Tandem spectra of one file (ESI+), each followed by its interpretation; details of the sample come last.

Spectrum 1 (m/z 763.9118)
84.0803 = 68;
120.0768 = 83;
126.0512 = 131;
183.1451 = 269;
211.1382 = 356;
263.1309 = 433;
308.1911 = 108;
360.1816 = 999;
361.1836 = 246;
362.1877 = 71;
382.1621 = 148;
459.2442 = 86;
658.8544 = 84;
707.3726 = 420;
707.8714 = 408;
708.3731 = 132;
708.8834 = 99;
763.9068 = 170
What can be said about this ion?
Unknown. tR 4.4 min.

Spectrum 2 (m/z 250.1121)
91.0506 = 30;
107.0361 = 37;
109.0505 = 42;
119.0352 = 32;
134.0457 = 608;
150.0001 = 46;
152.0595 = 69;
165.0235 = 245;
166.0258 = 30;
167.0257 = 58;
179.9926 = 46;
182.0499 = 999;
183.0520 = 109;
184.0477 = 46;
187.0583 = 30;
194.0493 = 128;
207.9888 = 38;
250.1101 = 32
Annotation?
C11H16N5S+; most likely C11H15N5S as [M+H]+. No structure assigned. Class: Imidazopyrimidines. tR 4.5 min.
Possible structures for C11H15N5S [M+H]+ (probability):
- N-(3-methylbut-2-enyl)-2-methylsulfanyl-7H-purin-6-amine, CSc1nc(NCC=C(C)C)c2[nH]cnc2n1 34%
- other 66%
Peak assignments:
- 109.0505 C4H5N4+
- 134.0457 C5H4N5+
- 165.0235 C6H5N4S+ loss of C5H11N
- 182.0499 C6H8N5S+ loss of C5H8
- 194.0493 C7H8N5S+ loss of C4H8
- 250.1101 C11H16N5S+ (precursor)

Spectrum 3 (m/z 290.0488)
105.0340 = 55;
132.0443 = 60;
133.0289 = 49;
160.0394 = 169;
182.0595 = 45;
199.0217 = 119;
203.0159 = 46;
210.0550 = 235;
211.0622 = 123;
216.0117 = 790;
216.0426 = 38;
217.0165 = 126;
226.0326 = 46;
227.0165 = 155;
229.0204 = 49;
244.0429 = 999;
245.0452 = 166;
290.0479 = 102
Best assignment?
C14H12NO4S+; most likely C14H11NO4S as [M+H]+. No structure assigned. Class: Naphthalenes. tR 4.6 min.
Possible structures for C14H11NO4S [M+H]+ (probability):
- O=C1C2=C(SCCC(C(=O)O)N2)C(=O)c2ccccc21 (in silico) 20%
- other 80%
Peak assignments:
- 105.0340 C7H5O+
- 132.0443 C8H6NO+
- 133.0289 C8H5O2+
- 160.0394 C9H6NO2+
- 182.0595 C12H8NO+
- 199.0217 C12H7OS+ loss of C2H5NO3
- 203.0159 C11H7O2S+ loss of C3H5NO2
- 210.0550 C13H8NO2+ loss of CH4O2S
- 211.0622 C13H9NO2+•
- 216.0117 C11H6NO2S+ loss of C3H6O2
- 226.0326 C13H8NOS+ loss of CH2O2 + H2O
- 227.0165 C13H7O2S+ loss of CH5NO2
- 244.0429 C13H10NO2S+ loss of CH2O2
- 290.0479 C14H12NO4S+ (precursor)

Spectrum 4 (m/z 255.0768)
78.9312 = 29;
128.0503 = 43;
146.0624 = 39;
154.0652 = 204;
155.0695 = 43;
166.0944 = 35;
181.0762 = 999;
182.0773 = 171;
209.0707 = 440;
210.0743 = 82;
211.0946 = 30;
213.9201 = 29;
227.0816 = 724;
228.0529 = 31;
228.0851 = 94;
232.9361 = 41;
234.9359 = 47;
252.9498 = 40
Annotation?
C14H11N2O3+; most likely C14H10N2O3 as [M+H]+. No structure assigned. tR 4.6 min.
Possible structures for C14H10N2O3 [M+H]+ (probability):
- 9H-Pyrido(3,4-b)indole-3-carboxylic acid, 1-acetyl-, CC(=O)c1nc(C(=O)O)cc2c1[nH]c1ccccc12 15%
- O=C(O)c1cc2c([nH]c3ccccc32)c(C=CO)n1 (in silico) 10%
- other 75%
Peak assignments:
- 128.0503 C9H6N+
- 154.0652 C11H8N+
- 181.0762 C12H9N2+ loss of C2H2O3
- 209.0707 C13H9N2O+ loss of CH2O2
- 227.0816 C13H11N2O2+ loss of CO

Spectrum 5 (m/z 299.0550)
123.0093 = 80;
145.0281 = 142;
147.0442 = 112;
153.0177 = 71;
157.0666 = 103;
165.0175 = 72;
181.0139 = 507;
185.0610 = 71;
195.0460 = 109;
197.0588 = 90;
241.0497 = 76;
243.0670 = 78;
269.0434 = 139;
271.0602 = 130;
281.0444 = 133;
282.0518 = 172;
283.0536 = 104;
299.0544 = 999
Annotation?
C16H11O6+; most likely C16H10O6 as [M+H]+. No structure assigned. tR 5.2 min.
Possible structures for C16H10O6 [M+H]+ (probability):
- Irisone B, O=c1c(-c2ccccc2O)coc2cc3c(c(O)c12)OCO3 13%
- other 87%
Peak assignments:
- 145.0281 C9H5O2+
- 147.0442 C9H7O2+
- 153.0177 C7H5O4+
- 165.0175 C8H5O4+
- 181.0139 C8H5O5+
- 197.0588 C13H9O2+
- 241.0497 C14H9O4+ loss of C2H2O2
- 269.0434 C15H9O5+ loss of CH2O
- 271.0602 C15H11O5+ loss of CO
- 281.0444 C16H9O5+ loss of H2O
- 282.0518 C16H10O5+•
- 299.0544 C16H11O6+ (precursor)

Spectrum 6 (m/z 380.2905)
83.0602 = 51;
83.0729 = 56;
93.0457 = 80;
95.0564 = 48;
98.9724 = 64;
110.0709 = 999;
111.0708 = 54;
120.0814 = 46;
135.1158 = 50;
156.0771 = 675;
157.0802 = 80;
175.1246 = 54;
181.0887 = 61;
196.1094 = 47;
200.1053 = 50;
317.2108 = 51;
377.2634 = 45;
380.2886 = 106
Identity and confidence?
C21H38N3O3+; most likely C21H37N3O3 as [M+H]+. No structure assigned. Class: Carboxylic acids and derivatives. tR 5.8 min.
Possible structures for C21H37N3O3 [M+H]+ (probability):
- His-C15:0, CCCCCCCCCCCCCCC(=O)NC(Cc1ncc[nH]1)C(=O)O 12%
- other 88%
Peak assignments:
- 83.0602 C4H7N2+
- 110.0709 C5H8N3+
- 120.0814 C8H10N+
- 135.1158 C10H15+
- 156.0771 C6H10N3O2+
- 380.2886 C21H38N3O3+ (precursor)

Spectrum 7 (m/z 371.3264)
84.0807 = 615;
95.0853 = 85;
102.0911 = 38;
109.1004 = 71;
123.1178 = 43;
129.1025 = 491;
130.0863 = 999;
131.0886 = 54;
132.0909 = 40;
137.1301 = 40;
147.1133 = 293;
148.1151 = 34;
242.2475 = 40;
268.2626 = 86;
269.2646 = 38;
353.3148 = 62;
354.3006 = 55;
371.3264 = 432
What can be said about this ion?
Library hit: CCCCCCCCCCCCCCC(=O)NC(CCCCN)C(=O)O; C21H42N2O3; [M+H]+. Chain isomers are possible. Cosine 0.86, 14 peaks. tR 5.9 min.
Peak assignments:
- 84.0807 C5H10N+
- 95.0853 C7H11+
- 102.0911 C5H12NO+
- 109.1004 C8H13+
- 129.1025 C6H13N2O+
- 130.0863 C6H12NO2+
- 147.1133 C6H15N2O2+
- 242.2475 C15H32NO+
- 268.2626 C17H34NO+
- 353.3148 C21H41N2O2+ loss of H2O
- 354.3006 C21H40NO3+ loss of NH3
- 371.3264 C21H43N2O3+ (precursor)

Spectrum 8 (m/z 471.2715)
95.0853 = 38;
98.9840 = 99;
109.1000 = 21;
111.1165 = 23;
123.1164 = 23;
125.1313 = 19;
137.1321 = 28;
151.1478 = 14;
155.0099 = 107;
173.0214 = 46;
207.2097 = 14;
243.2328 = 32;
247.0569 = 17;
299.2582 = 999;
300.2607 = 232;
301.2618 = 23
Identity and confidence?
[M+H]+ of LPG 15:0, C21H43O9P. tR 6.2 min.
Peak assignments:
- 98.9840 H4O4P+
- 155.0099 C3H8O5P+
- 173.0214 C3H10O6P+
- 299.2582 C18H35O3+

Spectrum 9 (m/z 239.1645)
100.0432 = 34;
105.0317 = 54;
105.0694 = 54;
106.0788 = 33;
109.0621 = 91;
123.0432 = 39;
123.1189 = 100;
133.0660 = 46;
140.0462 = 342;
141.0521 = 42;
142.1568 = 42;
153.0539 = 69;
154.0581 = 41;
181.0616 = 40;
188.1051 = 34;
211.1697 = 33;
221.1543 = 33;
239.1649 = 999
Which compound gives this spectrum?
Composition C14H23O3+; not identified further. tR 6.6 min.
Peak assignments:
- 105.0694 C8H9+
- 123.0432 C7H7O2+
- 140.0462 C7H8O3+•
- 153.0539 C8H9O3+ loss of C6H14
- 211.1697 C13H23O2+ loss of CO
- 221.1543 C14H21O2+ loss of H2O
- 239.1649 C14H23O3+ (precursor)

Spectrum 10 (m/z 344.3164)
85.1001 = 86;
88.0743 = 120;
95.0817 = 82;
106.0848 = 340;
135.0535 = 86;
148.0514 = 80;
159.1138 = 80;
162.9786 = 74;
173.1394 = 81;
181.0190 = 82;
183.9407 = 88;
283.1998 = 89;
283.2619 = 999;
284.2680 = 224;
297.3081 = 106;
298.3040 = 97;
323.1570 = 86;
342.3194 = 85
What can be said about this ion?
Composition C20H42NO3+; not identified further. Class: Fatty Acyls. tR 6.7 min.
Peak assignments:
- 283.2619 C18H35O2+ loss of C2H7NO

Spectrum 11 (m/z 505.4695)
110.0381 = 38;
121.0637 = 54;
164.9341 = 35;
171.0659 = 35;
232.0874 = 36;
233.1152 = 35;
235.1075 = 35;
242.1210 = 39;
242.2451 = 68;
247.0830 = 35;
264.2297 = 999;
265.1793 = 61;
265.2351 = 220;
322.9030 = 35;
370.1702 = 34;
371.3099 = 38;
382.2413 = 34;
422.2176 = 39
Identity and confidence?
Unknown. tR 7.3 min.

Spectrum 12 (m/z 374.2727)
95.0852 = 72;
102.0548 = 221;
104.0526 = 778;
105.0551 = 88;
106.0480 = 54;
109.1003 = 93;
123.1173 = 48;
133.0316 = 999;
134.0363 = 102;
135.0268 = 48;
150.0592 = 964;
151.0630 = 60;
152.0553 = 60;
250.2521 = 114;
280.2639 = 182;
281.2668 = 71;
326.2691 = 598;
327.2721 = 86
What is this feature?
C20H40NO3S+; most likely C20H39NO3S as [M+H]+. No structure assigned. Class: Carboxylic acids and derivatives. tR 7.6 min.
Peak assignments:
- 95.0852 C7H11+
- 102.0548 C4H8NO2+
- 104.0526 C4H10NS+
- 109.1003 C8H13+
- 123.1173 C9H15+
- 133.0316 C5H9O2S+
- 135.0268 C8H7S+
- 250.2521 C17H32N+
- 280.2639 C18H34NO+ loss of C2H6O2S
- 326.2691 C19H36NO3+ loss of CH4S

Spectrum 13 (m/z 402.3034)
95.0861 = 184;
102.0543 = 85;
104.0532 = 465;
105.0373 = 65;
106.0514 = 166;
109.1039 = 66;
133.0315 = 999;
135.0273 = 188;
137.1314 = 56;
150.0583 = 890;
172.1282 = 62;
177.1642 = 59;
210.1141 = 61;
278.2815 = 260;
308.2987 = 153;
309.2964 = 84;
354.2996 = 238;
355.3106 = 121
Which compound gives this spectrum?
C22H44NO3S+; most likely C22H43NO3S as [M+H]+. No structure assigned. tR 8.2 min.
Peak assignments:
- 95.0861 C7H11+
- 102.0543 C4H8NO2+
- 104.0532 C4H10NS+
- 105.0373 C4H9OS+
- 133.0315 C5H9O2S+
- 137.1314 C10H17+
- 150.0583 C5H12NO2S+
- 177.1642 C13H21+
- 354.2996 C21H40NO3+ loss of CH4S

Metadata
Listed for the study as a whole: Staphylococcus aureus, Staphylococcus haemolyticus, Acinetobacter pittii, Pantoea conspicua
Instrument: maXis
Study design: Bacterial isolates from the International Space Station were extracted with 50% methanol and profiled by C18 LC-MS/MS in positive mode. The study pairs metabolomic data with metagenomes of each isolate. Runs include isolate samples, solvent and resuspension buffer blanks.
Material: bacterial isolate extract
Extract: 50% methanol
Method: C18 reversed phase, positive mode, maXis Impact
Project: Metabolome vs Metagenome Project
